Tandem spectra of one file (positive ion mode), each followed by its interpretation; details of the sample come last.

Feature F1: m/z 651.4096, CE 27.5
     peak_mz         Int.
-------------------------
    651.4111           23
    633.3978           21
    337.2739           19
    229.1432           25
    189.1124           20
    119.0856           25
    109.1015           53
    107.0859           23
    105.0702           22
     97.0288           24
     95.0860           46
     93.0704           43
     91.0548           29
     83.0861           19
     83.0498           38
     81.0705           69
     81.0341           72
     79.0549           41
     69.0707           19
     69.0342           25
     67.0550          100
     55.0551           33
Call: Assigned ions: 109.1015 C8H13+, 95.0860 C7H11+, 93.0704 C7H9+, 81.0705 C6H9+, 81.0341 C5H5O+, 67.0550 C5H7+. Composition C36H59O10+; not identified further. Confidence 0.99.

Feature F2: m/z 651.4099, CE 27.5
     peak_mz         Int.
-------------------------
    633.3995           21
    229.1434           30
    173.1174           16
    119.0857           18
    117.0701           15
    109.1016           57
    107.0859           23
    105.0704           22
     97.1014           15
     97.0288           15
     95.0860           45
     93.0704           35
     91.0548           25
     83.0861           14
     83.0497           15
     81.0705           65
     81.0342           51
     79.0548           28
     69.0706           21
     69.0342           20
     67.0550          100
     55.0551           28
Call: Fragment formulas: 109.1016 C8H13+, 95.0860 C7H11+, 93.0704 C7H9+, 81.0705 C6H9+, 81.0342 C5H5O+, 67.0550 C5H7+. Composition C36H59O10+; not identified further. Confidence 0.99.

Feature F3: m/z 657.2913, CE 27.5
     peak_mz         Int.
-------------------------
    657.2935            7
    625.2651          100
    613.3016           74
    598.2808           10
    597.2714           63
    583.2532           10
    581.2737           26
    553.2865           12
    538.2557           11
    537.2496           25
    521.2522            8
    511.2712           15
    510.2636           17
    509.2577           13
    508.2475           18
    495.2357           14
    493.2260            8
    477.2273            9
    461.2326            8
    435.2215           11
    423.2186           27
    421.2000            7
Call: Peaks explained: 625.2651 C35H37N4O7+, 613.3016 C35H41N4O6+, 597.2714 C34H37N4O6+. Ion C36H41N4O8+, likely [M+H]+ of C36H40N4O8; structure open. Likely class: Tetrapyrroles and derivatives. Confidence 0.91.

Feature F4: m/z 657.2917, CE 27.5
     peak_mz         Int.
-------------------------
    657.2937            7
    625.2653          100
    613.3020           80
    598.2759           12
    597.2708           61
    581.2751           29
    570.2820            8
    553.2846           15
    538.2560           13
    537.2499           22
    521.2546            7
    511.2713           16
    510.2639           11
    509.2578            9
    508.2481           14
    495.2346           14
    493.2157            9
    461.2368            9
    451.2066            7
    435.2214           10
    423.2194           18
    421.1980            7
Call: Main product ions: 625.2653 C35H37N4O7+, 613.3020 C35H41N4O6+, 597.2708 C34H37N4O6+, 581.2751 C34H37N4O5+. Ion C36H41N4O8+, likely [M+H]+ of C36H40N4O8; structure open. Likely class: Tetrapyrroles and derivatives. Confidence 0.91.

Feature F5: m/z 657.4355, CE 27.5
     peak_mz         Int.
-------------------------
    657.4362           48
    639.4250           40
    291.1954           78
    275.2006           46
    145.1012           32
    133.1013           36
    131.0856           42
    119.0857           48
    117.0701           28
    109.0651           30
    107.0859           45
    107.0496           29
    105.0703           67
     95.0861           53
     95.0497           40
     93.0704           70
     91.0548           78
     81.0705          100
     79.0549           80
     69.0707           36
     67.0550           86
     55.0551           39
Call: Fragment formulas: 291.1954 C18H27O3+, 81.0705 C6H9+, 79.0549 C6H7+, 67.0550 C5H7+. Composition C39H61O8+; not identified further. Confidence 0.93.

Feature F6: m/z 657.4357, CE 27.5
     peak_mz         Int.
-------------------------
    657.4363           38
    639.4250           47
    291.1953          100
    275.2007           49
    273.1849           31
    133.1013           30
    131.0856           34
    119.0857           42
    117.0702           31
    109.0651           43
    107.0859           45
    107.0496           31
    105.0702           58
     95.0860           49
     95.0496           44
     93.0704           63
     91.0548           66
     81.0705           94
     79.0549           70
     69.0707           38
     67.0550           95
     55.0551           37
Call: Assigned ions: 291.1953 C18H27O3+, 93.0704 C7H9+, 91.0548 C7H7+, 81.0705 C6H9+, 79.0549 C6H7+, 67.0550 C5H7+. Composition C39H61O8+; not identified further. Confidence 0.93.

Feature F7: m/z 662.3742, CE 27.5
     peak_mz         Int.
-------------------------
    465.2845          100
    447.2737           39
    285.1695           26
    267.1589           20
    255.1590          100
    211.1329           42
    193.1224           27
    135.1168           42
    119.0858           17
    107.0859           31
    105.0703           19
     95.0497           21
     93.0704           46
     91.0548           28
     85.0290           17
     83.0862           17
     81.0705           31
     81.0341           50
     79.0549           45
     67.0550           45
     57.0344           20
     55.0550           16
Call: Assigned ions: 465.2845 C26H41O7+, 255.1590 C14H23O4+, 81.0341 C5H5O+. Ion C32H56NO13+, likely [M+NH4]+ of C32H52O13; structure open. Confidence 0.93.

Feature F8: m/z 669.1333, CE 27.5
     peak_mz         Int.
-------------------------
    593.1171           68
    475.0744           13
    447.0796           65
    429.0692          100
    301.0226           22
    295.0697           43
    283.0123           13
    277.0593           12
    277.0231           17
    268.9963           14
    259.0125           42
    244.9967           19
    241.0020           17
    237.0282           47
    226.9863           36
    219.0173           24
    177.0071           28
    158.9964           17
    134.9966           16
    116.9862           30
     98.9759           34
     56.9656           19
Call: Unassigned.

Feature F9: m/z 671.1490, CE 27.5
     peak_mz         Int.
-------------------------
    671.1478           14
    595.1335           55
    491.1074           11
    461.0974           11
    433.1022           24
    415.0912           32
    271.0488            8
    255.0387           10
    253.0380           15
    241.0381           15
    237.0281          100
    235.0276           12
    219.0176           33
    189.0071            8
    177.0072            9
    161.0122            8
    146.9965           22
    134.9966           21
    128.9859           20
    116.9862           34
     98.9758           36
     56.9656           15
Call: Unassigned.

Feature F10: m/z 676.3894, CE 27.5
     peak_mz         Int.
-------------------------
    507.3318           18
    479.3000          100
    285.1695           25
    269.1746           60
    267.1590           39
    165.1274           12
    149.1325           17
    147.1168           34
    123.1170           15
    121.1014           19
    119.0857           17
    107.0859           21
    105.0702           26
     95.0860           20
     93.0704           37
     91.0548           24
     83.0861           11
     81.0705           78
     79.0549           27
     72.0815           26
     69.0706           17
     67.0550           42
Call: Main product ions: 479.3000 C27H43O7+, 269.1746 C15H25O4+, 81.0705 C6H9+, 67.0550 C5H7+. Composition C33H58NO13+; not identified further. Confidence 0.93.

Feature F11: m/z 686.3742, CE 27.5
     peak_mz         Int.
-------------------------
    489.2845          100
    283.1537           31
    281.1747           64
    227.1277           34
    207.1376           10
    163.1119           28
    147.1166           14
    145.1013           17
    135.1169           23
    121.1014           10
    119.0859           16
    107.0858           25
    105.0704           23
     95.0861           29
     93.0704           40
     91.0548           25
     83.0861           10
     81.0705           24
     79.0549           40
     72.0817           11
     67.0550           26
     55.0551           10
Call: Fragments: 489.2845 C28H41O7+, 283.1537 C15H23O5+, 281.1747 C16H25O4+, 227.1277 C12H19O4+, 93.0704 C7H9+, 79.0549 C6H7+. Ion C34H56NO13+, likely [M+NH4]+ of C34H52O13; structure open. Confidence 0.90.

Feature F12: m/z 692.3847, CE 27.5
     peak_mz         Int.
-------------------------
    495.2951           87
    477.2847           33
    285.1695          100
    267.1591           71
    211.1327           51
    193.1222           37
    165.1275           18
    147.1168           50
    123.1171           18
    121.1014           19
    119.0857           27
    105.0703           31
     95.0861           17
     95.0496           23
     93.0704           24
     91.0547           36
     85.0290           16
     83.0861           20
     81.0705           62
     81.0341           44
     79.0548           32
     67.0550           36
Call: Peaks explained: 495.2951 C27H43O8+, 285.1695 C15H25O5+, 267.1591 C15H23O4+. Ion C33H58NO14+, likely [M+NH4]+ of C33H54O14; structure open. Confidence 0.97.

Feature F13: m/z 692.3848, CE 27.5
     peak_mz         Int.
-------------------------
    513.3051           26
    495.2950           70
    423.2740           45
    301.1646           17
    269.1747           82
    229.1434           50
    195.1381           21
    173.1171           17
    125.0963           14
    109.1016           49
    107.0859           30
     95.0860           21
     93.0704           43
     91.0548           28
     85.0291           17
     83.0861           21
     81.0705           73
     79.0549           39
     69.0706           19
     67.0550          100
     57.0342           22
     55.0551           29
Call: Fragments: 495.2950 C27H43O8+, 269.1747 C15H25O4+, 229.1434 C12H21O4+, 109.1016 C8H13+, 81.0705 C6H9+, 67.0550 C5H7+. Ion C33H58NO14+, likely [M+NH4]+ of C33H54O14; structure open. Confidence 0.95.

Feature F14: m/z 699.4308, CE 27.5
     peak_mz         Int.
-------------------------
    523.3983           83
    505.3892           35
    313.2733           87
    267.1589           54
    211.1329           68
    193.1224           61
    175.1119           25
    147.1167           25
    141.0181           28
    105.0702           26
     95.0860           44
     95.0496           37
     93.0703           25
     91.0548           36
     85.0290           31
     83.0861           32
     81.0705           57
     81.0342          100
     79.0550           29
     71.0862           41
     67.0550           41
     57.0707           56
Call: Fragments: 523.3983 C31H55O6+, 313.2733 C19H37O3+, 211.1329 C12H19O3+, 193.1224 C12H17O2+, 81.0705 C6H9+, 81.0342 C5H5O+. Composition C37H63O12+; not identified further. Confidence 0.93.

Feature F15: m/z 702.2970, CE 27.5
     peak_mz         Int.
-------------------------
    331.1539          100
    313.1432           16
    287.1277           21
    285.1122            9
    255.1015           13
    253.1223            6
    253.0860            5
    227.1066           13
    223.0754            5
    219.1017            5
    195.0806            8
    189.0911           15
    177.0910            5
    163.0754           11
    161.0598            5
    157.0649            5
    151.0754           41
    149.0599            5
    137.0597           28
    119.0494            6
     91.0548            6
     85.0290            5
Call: Assigned ions: 331.1539 C19H23O5+, 287.1277 C17H19O4+, 151.0754 C9H11O2+, 137.0597 C8H9O2+. Ion C32H48NO16+, likely [M+NH4]+ of C32H44O16; structure open. Likely class: 2-arylbenzofuran flavonoids. Confidence 0.94.

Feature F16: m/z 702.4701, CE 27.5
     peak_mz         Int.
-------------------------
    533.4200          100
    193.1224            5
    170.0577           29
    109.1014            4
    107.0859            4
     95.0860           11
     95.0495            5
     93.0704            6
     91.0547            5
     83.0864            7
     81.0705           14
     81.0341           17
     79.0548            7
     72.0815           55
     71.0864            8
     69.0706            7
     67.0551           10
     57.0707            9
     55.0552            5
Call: No annotation.

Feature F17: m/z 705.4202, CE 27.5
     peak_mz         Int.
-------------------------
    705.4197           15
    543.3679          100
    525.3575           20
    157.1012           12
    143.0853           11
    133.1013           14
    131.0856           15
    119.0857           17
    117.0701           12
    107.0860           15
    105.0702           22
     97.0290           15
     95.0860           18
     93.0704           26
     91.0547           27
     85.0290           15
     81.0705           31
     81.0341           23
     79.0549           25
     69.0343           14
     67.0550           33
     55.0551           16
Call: Fragments: 543.3679 C33H51O6+, 67.0550 C5H7+. Composition C39H61O11+; not identified further. Confidence 0.96.

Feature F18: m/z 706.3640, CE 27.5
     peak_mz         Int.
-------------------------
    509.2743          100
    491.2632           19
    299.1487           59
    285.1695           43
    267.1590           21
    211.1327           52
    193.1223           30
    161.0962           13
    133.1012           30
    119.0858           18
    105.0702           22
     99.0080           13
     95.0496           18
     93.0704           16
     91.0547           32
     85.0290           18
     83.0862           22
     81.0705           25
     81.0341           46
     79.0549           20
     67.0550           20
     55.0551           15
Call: Assigned ions: 509.2743 C27H41O9+, 299.1487 C15H23O6+, 211.1327 C12H19O3+, 81.0341 C5H5O+. Ion C33H56NO15+, likely [M+NH4]+ of C33H52O15; structure open. Confidence 0.98.

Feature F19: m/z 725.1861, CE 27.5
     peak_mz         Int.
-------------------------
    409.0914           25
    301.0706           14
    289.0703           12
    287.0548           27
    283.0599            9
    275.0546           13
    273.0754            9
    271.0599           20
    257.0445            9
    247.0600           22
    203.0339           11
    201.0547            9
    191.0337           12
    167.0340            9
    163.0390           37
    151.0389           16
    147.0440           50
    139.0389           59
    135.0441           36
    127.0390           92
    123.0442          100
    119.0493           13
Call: Main product ions: 139.0389 C7H7O3+, 127.0390 C6H7O3+, 123.0442 C7H7O2+. Ion C39H33O14+, likely [M+H]+ of C39H32O14; structure open. Likely class: Flavonoids. Confidence 0.98.

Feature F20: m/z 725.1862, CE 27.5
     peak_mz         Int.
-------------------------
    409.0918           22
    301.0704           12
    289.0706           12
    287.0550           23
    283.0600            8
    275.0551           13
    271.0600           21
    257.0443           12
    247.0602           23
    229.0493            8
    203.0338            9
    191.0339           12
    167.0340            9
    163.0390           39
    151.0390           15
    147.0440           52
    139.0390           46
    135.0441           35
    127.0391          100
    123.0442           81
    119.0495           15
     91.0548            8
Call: Ion C39H33O14+, likely [M+H]+ of C39H32O14; structure open. Likely class: Flavonoids. Confidence 0.98.

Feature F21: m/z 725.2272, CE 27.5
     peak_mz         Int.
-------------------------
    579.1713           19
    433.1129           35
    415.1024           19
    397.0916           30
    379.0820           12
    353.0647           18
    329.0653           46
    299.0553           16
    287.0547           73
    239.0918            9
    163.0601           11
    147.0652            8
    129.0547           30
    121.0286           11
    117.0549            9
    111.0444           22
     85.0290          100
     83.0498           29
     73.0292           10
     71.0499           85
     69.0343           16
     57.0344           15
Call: Peaks explained: 329.0653 C17H13O7+, 287.0547 C15H11O6+, 85.0290 C4H5O2+, 71.0499 C4H7O+. Ion C33H41O18+, likely [M+H]+ of C33H40O18; structure open. Likely class: Flavonoids. Confidence 0.96.
Possible structures for C33H40O18 [M+H]+ (probability): Kaempferol-3-Rhamnoside-4''-Rhamnoside-7-Rhamnoside, CC1OC(Oc2cc(O)c3c(=O)c(OC4OC(C)C(OC5OC(C)C(O)C(O)C5O)C(O)C4O)c(-c4ccc(O)cc4)oc3c2)C(O)C(O)C1O 0.05; CC1OC(OC2C(C)OC(Oc3c(-c4ccc(O)cc4)oc4cc(O)cc(O)c4c3=O)C(OC3OC(C)C(O)C(O)C3O)C2O)C(O)C(O)C1O (in silico) 0.05; CC1OC(Oc2cc(O)c3c(=O)c(OC4OC(C)C(O)C(O)C4OC4OC(C)C(O)C(O)C4O)c(-c4ccc(O)cc4)oc3c2)C(O)C(O)C1O 0.04; something else 0.86

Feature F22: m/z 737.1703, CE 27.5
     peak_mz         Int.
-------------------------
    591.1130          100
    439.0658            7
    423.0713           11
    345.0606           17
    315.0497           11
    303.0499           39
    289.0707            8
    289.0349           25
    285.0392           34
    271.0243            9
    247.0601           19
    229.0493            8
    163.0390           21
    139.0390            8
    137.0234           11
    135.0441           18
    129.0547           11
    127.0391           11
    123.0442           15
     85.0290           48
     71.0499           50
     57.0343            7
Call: Fragment formulas: 591.1130 C30H23O13+, 303.0499 C15H11O7+, 289.0349 C14H9O7+, 285.0392 C15H9O6+, 85.0290 C4H5O2+, 71.0499 C4H7O+. Ion C36H33O17+, likely [M+H]+ of C36H32O17; structure open. Confidence 0.97.

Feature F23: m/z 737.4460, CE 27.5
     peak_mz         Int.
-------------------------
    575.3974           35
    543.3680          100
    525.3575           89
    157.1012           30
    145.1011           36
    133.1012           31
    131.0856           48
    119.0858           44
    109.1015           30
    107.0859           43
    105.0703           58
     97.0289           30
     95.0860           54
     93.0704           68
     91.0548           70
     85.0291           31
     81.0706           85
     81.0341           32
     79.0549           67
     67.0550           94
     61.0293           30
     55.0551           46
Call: Fragments: 543.3680 C33H51O6+, 525.3575 C33H49O5+, 67.0550 C5H7+. Composition C40H65O12+; not identified further. Confidence 0.95.

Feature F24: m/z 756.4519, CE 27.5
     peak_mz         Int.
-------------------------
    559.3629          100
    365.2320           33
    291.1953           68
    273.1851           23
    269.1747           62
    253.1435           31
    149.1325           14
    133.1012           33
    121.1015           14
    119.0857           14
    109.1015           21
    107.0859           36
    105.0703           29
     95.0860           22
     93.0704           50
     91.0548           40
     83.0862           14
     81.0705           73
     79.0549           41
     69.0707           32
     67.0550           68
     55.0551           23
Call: Fragments: 559.3629 C33H51O7+, 291.1953 C18H27O3+, 81.0705 C6H9+, 67.0550 C5H7+. Ion C39H66NO13+, likely [M+NH4]+ of C39H62O13; structure open. Confidence 0.94.

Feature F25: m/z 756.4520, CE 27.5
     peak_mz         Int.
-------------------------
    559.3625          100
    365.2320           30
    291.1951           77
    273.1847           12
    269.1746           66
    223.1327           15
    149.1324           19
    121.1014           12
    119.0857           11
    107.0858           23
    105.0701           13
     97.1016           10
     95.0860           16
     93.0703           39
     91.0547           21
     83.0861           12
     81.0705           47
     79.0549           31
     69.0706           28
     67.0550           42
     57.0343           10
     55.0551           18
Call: Main product ions: 559.3625 C33H51O7+, 291.1951 C18H27O3+, 269.1746 C15H25O4+. Ion C39H66NO13+, likely [M+NH4]+ of C39H62O13; structure open. Confidence 0.94.

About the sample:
Organism listed for the study: Cheniella glauca
Acquired on: Q Exactive
Dataset: Reference metabolome of Cheniella glauca, several tissues, redundant spectra removed
